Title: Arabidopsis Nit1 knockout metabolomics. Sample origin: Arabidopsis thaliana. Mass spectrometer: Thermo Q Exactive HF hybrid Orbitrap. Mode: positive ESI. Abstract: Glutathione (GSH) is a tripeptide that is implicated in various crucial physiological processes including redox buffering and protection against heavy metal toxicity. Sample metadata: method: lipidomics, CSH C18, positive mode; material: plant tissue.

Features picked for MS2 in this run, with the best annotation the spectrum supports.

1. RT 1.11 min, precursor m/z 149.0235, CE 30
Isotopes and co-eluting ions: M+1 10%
81.027 1
93.033 2 C6H5O+ (C2O2 lost)
111.045 1
121.028 21 C7H5O2+ (CO lost)
121.040 6
149.024 100 C8H5O3+ (precursor)
Identity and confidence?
Composition C8H5O3+; not identified further.

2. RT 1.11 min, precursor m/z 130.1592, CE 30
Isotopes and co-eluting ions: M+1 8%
74.096 12 C4H12N+ (C4H8 lost)
84.044 5
86.097 1
88.112 62 C5H14N+ (C3H6 lost)
130.159 100 C8H20N+ (precursor)
Annotation?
Composition C8H20N+; not identified further. Likely class: Organonitrogen compounds.

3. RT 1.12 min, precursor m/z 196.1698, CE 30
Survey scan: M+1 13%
81.070 1 C6H9+
84.044 1 C4H6NO+
95.086 1 C7H11+
196.170 100 C12H22NO+ (precursor)
Which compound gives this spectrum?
Composition C12H22NO+; not identified further.

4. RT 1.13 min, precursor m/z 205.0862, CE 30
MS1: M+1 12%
149.023 100 C8H5O3+ (C4H8 lost)
Identity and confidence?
Composition C12H13O3+; not identified further. Possibly formed in the source.

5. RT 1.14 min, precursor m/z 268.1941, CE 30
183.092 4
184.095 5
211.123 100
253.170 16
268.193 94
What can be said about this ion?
Unassigned.

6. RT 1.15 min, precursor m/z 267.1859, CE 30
85.101 2
166.065 14 C12H8N+
167.073 2
182.084 2
183.092 51 C12H11N2+ (C6H12 lost)
267.186 100 C18H23N2+ (precursor)
Annotation?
Composition C18H23N2+; not identified further.
Ranked candidates for C18H22N2 [M+H]+: CC(C)CC(C)N=C1C=CC(=Nc2ccccc2)C=C1 0.30 | CCC(C)C(C)N=C1C=CC(=Nc2ccccc2)C=C1 0.04 | something else 0.66

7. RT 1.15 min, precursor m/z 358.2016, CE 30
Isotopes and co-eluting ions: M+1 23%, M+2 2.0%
91.054 100 C7H7+
105.944 19
149.023 84 C8H5O3+
207.066 20 C11H11O4+
219.265 17
266.254 19
284.177 20 C19H24O2+•
340.292 35
341.349 17
Annotation?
Composition C21H28NO4+; not identified further.

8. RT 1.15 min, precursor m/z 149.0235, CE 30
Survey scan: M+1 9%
93.034 3 C6H5O+ (C2O2 lost)
111.044 1
121.029 25 C7H5O2+ (CO lost)
121.040 7
149.024 100 C8H5O3+ (precursor)
Which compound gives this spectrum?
Composition C8H5O3+; not identified further.

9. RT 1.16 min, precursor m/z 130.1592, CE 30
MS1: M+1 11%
74.097 12 C4H12N+ (C4H8 lost)
84.044 2
88.112 50 C5H14N+ (C3H6 lost)
130.159 100 C8H20N+ (precursor)
Annotation?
Composition C8H20N+; not identified further. Likely class: Organonitrogen compounds.

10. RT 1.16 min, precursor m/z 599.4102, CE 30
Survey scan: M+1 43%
93.070 7 C7H9+
105.070 8 C8H9+
107.086 10 C8H11+
119.086 10 C9H11+
121.101 7 C9H13+
123.081 6 C8H11O+
133.101 8 C10H13+
137.096 6 C9H13O+
145.101 10 C11H13+
157.101 10 C12H13+
159.117 9 C12H15+
165.091 18 C10H13O2+
171.117 6 C13H15+
183.117 6 C14H15+
203.144 6 C14H19O+
221.154 23 C14H21O2+
507.347 64 C33H47O4+ (C7H8 lost)
599.411 100 C40H55O4+ (precursor)
Identity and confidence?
Composition C40H55O4+; not identified further. Likely class: Prenol lipids.

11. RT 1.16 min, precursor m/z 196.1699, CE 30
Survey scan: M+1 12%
81.070 1 C6H9+
84.045 1 C4H6NO+
95.086 1 C7H11+
196.170 100 C12H22NO+ (precursor)
Best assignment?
Composition C12H22NO+; not identified further.

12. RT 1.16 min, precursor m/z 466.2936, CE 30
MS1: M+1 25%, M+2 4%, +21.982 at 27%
81.070 5 C6H9+
83.086 6 C6H11+
95.086 6 C7H11+
97.101 4 C7H13+
109.101 4
121.101 4
135.116 3
325.274 100 C20H37O3+
What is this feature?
[M+H]+ of LPE 17:1, C22H44NO7P (rule-based lipid annotation).
